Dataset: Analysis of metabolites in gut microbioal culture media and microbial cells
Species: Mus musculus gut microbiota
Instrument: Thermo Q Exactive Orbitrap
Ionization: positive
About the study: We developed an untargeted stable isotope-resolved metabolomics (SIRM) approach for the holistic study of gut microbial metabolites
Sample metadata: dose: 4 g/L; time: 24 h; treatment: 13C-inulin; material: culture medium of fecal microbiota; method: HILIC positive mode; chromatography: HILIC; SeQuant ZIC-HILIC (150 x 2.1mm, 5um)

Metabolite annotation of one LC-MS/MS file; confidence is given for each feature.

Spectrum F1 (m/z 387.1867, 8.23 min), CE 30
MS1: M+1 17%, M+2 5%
289.1223 38, 288.1184 252 (C11H18N3O6+), 275.1342 49 (C10H19N4O5+), 272.1234 51 (C11H18N3O5+), 271.1119 39, 270.1080 262 (C11H16N3O5+), 224.1026 98 (C10H14N3O3+), 215.1025 67 (C9H15N2O4+), 212.0945 40, 197.0580 38, 195.0424 180, 194.0480 43, 194.0390 55, 192.0323 215, 173.0919 313 (C7H13N2O3+), 173.0556 42 (C6H9N2O4+), 148.0337 40, 146.0269 72, 129.1023 95 (C6H13N2O+), 127.0502 36, 117.1024 42 (C5H13N2O+), 117.0741 56, 116.0708 999 (C5H10NO2+), 110.0716 54 (C5H8N3+), 86.0970 50 (C5H12N+), 84.0813 68 (C5H10N+), 72.0815 614 (C4H10N+), 70.0659 276 (C4H8N+).
ID: Ion C16H27N4O7+, likely [M+H]+ of C16H26N4O7; structure open. Class: Polypeptides.
Ranked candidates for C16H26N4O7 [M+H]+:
  CC(C)C(N)C(=O)NC(CC(=O)O)C(=O)NCC(=O)N1CCCC1C(=O)O (in silico), p=0.12
  not listed, p=0.88

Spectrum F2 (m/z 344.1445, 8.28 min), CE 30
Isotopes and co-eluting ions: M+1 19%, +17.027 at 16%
344.1447 16 (precursor), 245.1129 25, 229.1180 30, 228.1702 17, 227.1022 35, 214.0819 66 (C8H12N3O4+), 199.1074 63 (C9H15N2O3+), 198.0954 103, 197.0919 999 (C9H13N2O3+), 155.0814 194 (C7H11N2O2+), 151.9833 18, 149.0636 17, 148.0603 333 (C5H10NO4+), 147.1127 34, 146.0269 35, 130.1055 17, 130.0863 27, 130.0499 102 (C5H8NO3+), 129.1022 230 (C6H13N2O+), 127.0866 202 (C6H11N2O+), 116.0708 78 (C5H10NO2+), 110.0715 34, 103.0586 19, 102.0553 422 (C4H8NO2+), 84.0813 61 (C5H10N+), 84.0450 73 (C4H6NO+), 72.0815 36, 70.0659 221 (C4H8N+).
ID: Ion C14H22N3O7+, likely [M+H]+ of C14H21N3O7; structure open.

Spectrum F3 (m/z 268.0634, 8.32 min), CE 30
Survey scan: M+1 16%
248.0961 85, 223.0617 122, 222.0580 999 (C11H12NO2S+), 193.1187 55, 180.0783 46, 179.0659 58, 178.0626 313 (C10H10O3+•), 177.0594 143, 176.0526 173 (C10H10NS+), 164.0704 142 (C9H10NO2+), 162.1100 61, 148.0336 44, 148.0226 49 (C8H6NS+), 146.0905 63, 146.0268 119 (C5H8NO2S+), 135.1029 88, 134.0906 51, 132.0113 65 (C4H6NO2S+), 130.0594 183, 123.0553 47, 120.0842 54, 119.0720 85, 118.0652 169 (C8H8N+), 117.0926 78, 105.0008 74 (C3H5O2S+), 102.0455 62, 99.0823 60, 86.9904 52 (C3H3OS+).
ID: Ion C12H14NO4S+, likely [M+H]+ of C12H13NO4S; structure open. Class: Carboxylic acids and derivatives.

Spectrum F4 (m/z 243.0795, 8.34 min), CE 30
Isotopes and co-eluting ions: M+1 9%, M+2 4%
243.0795 999 (precursor), 227.1025 23, 227.0659 63, 226.0818 11, 225.0979 12, 209.0555 211, 198.1143 13, 198.0776 23, 197.0741 218 (C9H13N2OS+), 196.1078 31, 181.0606 19, 167.0450 26 (C7H7N2O3+), 156.0767 32, 155.0013 11, 147.0763 128 (C5H11N2O3+), 140.0705 43 (C7H10NO2+), 139.0864 38 (C7H11N2O+), 130.0499 29 (C5H8NO3+), 120.0116 18, 114.0915 14, 113.0792 34, 112.0759 494 (C6H10NO+), 110.0715 14, 100.0760 45 (C5H10NO+), 98.0062 28 (C4H4NS+), 84.0813 52 (C5H10N+), 84.0449 15, 70.0659 231 (C4H8N+).
ID: Best ion formula, uncertain: C10H15N2O3S+. Class: Carboxylic acids and derivatives.

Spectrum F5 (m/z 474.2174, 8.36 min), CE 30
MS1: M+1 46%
375.1505 94 (C14H23N4O8+), 357.1401 59 (C14H21N4O7+), 339.1295 98 (C14H19N4O6+), 323.1713 70, 270.1085 65 (C11H16N3O5+), 260.1241 67 (C10H18N3O5+), 252.0977 57 (C11H14N3O4+), 244.1291 69 (C10H18N3O4+), 226.1185 98 (C10H16N3O3+), 224.1027 74 (C10H14N3O3+), 215.1028 53 (C9H15N2O4+), 212.0950 249 (C13H12N2O+•), 204.1064 88, 203.1025 999 (C8H15N2O4+), 197.0920 148 (C9H13N2O3+), 186.1040 54, 155.0815 119 (C7H11N2O2+), 148.0337 52, 147.0762 64 (C5H11N2O3+), 145.0784 54, 129.1024 327 (C6H13N2O+), 127.0866 70 (C6H11N2O+), 116.0709 78 (C5H10NO2+), 110.0716 64 (C5H8N3+), 86.0970 155 (C5H12N+), 84.0814 138 (C5H10N+), 72.0815 430 (C4H10N+), 70.0659 597 (C4H8N+).
ID: Ion C19H32N5O9+, likely [M+H]+ of C19H31N5O9; structure open. Class: Polypeptides.
Ranked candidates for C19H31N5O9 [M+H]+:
  CC(C)C(N)C(=O)NC(CC(=O)O)C(=O)NCC(=O)N1CCCC1C(=O)NC(CO)C(=O)O (in silico), p=0.18
  not listed, p=0.82
